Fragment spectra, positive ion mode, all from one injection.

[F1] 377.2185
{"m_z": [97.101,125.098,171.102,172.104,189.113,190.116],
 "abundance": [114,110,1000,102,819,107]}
Ion formula C18H33O8+; adduct and structure open. Likely class: Fatty Acyls. (p = 1.00). RT = 3.2 min.
Annotated peaks: 97.101 C7H13+; 125.098 C8H13O+; 171.102 C9H15O3+; 189.113 C9H17O4+

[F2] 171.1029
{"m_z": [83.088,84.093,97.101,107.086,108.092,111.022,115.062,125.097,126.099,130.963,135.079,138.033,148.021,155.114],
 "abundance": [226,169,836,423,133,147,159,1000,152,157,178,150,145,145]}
Ion formula C9H15O3+; adduct and structure open. (p = 0.99). RT = 3.2 min.
Annotated peaks: 97.101 C7H13+ loss of C2H2O3; 107.086 C8H11+ loss of CH2O2 + H2O; 125.097 C8H13O+ loss of CH2O2; 135.079 C9H11O+ loss of 2 H2O

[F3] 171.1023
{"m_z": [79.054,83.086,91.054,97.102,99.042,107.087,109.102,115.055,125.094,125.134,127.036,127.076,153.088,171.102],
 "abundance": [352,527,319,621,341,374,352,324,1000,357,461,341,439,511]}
Ion formula C9H15O3+; adduct and structure open. (p = 0.97). RT = 3.3 min.
Annotated peaks: 79.054 C6H7+ loss of C3H8O3; 83.086 C6H11+ loss of C3H4O3; 91.054 C7H7+ loss of C2H8O3; 97.102 C7H13+ loss of C2H2O3; 99.042 C5H7O2+ loss of C4H8O; 107.087 C8H11+ loss of CH2O2 + H2O; 109.102 C8H13+ loss of CH2O3; 125.094 C8H13O+ loss of CH2O2; 127.076 C7H11O2+ loss of C2H4O; 171.102 C9H15O3+ (precursor)

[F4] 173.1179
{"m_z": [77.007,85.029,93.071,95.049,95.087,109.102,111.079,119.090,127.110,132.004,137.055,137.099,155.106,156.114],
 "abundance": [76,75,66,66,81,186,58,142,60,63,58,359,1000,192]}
Ion C9H17O3+, likely [M+H]+ of C9H16O3; structure open. (p = 0.93). RT = 3.8 min.
Annotated peaks: 85.029 C4H5O2+ loss of C5H12O; 93.071 C7H9+ loss of C2H8O3; 95.049 C6H7O+ loss of C3H10O2; 109.102 C8H13+ loss of CH2O2 + H2O; 111.079 C7H11O+ loss of C2H6O2; 155.106 C9H15O2+ loss of H2O
Possible structures for C9H16O3 [M+H]+ (probability): 4-oxononanoic acid, CCCCCC(=O)CCC(=O)O: 20%; 6-(2-hydroxybutyl)oxan-2-one, CCC(O)CC1CCCC(=O)O1: 6%; something else: 74%

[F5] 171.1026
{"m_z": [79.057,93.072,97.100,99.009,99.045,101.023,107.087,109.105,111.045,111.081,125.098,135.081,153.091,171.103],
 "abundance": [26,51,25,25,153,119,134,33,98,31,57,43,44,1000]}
Ion C9H15O3+, likely [M+H]+ of C9H14O3; structure open. (p = 0.92). RT = 4.2 min.
Annotated peaks: 97.100 C7H13+ loss of C2H2O3; 99.009 C4H3O3+ loss of C5H12; 99.045 C5H7O2+ loss of C4H8O; 101.023 C4H5O3+ loss of C5H10; 107.087 C8H11+ loss of CH2O2 + H2O; 111.045 C6H7O2+ loss of C3H8O; 111.081 C7H11O+ loss of C2H4O2; 125.098 C8H13O+ loss of CH2O2; 135.081 C9H11O+ loss of 2 H2O; 153.091 C9H13O2+ loss of H2O; 171.103 C9H15O3+ (precursor)

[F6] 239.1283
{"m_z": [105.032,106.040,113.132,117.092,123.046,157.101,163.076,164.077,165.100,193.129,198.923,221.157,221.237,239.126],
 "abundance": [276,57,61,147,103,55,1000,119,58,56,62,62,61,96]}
Ion C13H19O4+, likely [M+H]+ of C13H18O4; structure open. Likely class: Benzene and substituted derivatives. (p = 0.92). RT = 4.2 min.
Annotated peaks: 105.032 C7H5O+; 117.092 C6H13O2+; 157.101 C12H13+ loss of CH6O4; 163.076 C10H11O2+ loss of C3H8O2; 239.126 C13H19O4+ (precursor)
Possible structures for C13H18O4 [M+H]+ (probability): 1-(2-hydroxypropoxy)propan-2-yl benzoate, CC(O)COCC(C)OC(=O)c1ccccc1: 30%; 3-(3-hydroxypropoxy)propyl benzoate, O=C(OCCCOCCCO)c1ccccc1: 12%; 2-(2-hydroxypropoxy)propyl benzoate, CC(O)COC(C)COC(=O)c1ccccc1: 6%; 1-(1-hydroxypropan-2-yloxy)propan-2-yl benzoate, CC(CO)OCC(C)OC(=O)c1ccccc1: 6%; 2-(1-hydroxypropan-2-yloxy)propyl benzoate, CC(CO)OC(C)COC(=O)c1ccccc1: 3%; something else: 43%

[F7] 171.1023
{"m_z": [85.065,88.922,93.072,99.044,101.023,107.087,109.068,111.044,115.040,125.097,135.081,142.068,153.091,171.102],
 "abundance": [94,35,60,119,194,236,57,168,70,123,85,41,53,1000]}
Ion C9H15O3+, likely [M+H]+ of C9H14O3; structure open. (p = 0.91). RT = 4.2 min.
Annotated peaks: 85.065 C5H9O+ loss of C4H6O2; 99.044 C5H7O2+ loss of C4H8O; 101.023 C4H5O3+ loss of C5H10; 107.087 C8H11+ loss of CH2O2 + H2O; 111.044 C6H7O2+ loss of C3H8O; 115.040 C5H7O3+ loss of C4H8; 125.097 C8H13O+ loss of CH2O2; 135.081 C9H11O+ loss of 2 H2O; 153.091 C9H13O2+ loss of H2O; 171.102 C9H15O3+ (precursor)

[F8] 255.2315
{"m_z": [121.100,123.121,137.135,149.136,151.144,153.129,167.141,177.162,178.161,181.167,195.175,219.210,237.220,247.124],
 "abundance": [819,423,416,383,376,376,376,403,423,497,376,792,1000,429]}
Ion formula C16H31O2+; adduct and structure open. (p = 0.94). RT = 5.8 min.
Annotated peaks: 121.100 C9H13+; 153.129 C10H17O+; 167.141 C11H19O+ loss of C5H12O; 177.162 C13H21+ loss of C3H10O2; 195.175 C13H23O+ loss of C3H8O; 219.210 C16H27+ loss of 2 H2O; 237.220 C16H29O+ loss of H2O

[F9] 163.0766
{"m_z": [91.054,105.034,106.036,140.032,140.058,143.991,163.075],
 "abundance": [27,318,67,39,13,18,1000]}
Ion formula C10H11O2+; adduct and structure open. (p = 1.00). RT = 6.3 min.
Annotated peaks: 91.054 C7H7+ loss of C3H4O2; 105.034 C7H5O+ loss of C3H6O; 163.075 C10H11O2+ (precursor)
Possible structures (probability): Allyl benzoate, C=CCOC(=O)c1ccccc1 as [M+H]+: 38%; Benzoylacetone, CC(=O)CC(=O)c1ccccc1 as [M+H]+: 11%; 3-hydroxypropyl benzoate, O=C(OCCCO)c1ccccc1 as [M+H-H2O]+: 6%; something else: 45%

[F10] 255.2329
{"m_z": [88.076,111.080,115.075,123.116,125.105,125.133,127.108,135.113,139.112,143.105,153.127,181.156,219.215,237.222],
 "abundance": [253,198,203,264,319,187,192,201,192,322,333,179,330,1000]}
Ion formula C16H31O2+; adduct and structure open. (p = 0.97). RT = 7.4 min.
Annotated peaks: 111.080 C7H11O+; 115.075 C6H11O2+; 123.116 C9H15+; 125.133 C9H17+; 139.112 C9H15O+; 143.105 C8H15O2+; 153.127 C10H17O+; 237.222 C16H29O+ loss of H2O

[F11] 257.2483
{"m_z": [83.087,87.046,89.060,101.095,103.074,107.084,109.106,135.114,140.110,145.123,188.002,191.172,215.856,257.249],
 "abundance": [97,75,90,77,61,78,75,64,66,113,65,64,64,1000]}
Ion formula C16H33O2+; adduct and structure open. Likely class: Fatty Acyls. (p = 0.97). RT = 7.8 min.
Annotated peaks: 83.087 C6H11+; 87.046 C4H7O2+; 101.095 C6H13O+; 103.074 C5H11O2+; 107.084 C8H11+; 145.123 C8H17O2+; 257.249 C16H33O2+ (precursor)
Possible structures for C16H32O2 [M+H]+ (probability): Methyl pentadecanoate, CCCCCCCCCCCCCCC(=O)OC: 46%; Tetradecyl acetate, CCCCCCCCCCCCCCOC(C)=O: 4%; Palmitic acid, CCCCCCCCCCCCCCCC(=O)O: 3%; something else: 47%

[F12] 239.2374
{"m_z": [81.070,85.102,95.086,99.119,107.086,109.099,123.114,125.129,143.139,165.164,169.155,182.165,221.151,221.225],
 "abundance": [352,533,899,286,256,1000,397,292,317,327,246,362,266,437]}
Ion formula C16H31O+; adduct and structure open. (p = 0.94). RT = 7.8 min.
Annotated peaks: 81.070 C6H9+; 85.102 C6H13+; 95.086 C7H11+; 107.086 C8H11+; 109.099 C8H13+; 165.164 C12H21+ loss of C4H10O; 221.225 C16H29+ loss of H2O

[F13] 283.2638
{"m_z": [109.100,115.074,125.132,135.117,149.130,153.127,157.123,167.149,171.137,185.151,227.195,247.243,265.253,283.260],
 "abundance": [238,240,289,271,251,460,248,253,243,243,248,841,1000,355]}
Ion formula C18H35O2+; adduct and structure open. (p = 1.00). RT = 8.0 min.
Annotated peaks: 109.100 C8H13+; 115.074 C6H11O2+; 125.132 C9H17+; 135.117 C10H15+; 153.127 C10H17O+; 157.123 C9H17O2+; 171.137 C10H19O2+; 247.243 C18H31+ loss of 2 H2O; 265.253 C18H33O+ loss of H2O; 283.260 C18H35O2+ (precursor)

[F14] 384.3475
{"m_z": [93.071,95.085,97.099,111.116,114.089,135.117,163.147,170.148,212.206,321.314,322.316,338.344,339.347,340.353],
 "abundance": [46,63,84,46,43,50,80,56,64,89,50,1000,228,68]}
Ion formula C23H46NO3+; adduct and structure open. (p = 0.93). RT = 8.0 min.
Annotated peaks: 93.071 C7H9+; 95.085 C7H11+; 111.116 C8H15+; 114.089 C6H12NO+; 135.117 C10H15+; 163.147 C12H19+; 321.314 C22H41O+ loss of CH5NO2; 338.344 C22H44NO+ loss of CH2O2

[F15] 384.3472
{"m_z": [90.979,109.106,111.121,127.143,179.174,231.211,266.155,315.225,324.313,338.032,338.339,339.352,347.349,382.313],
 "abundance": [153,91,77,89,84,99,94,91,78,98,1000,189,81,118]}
Ion formula C23H46NO3+; adduct and structure open. (p = 0.97). RT = 8.2 min.
Annotated peaks: 338.339 C22H44NO+ loss of CH2O2

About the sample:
Source: Homo sapiens
MS platform: maXis
Extract: ethanol-water (1:1)
Material: phone surface swab
Method: maXis Impact, ESI positive
Time: 4 months after first collection (Time2)
Project: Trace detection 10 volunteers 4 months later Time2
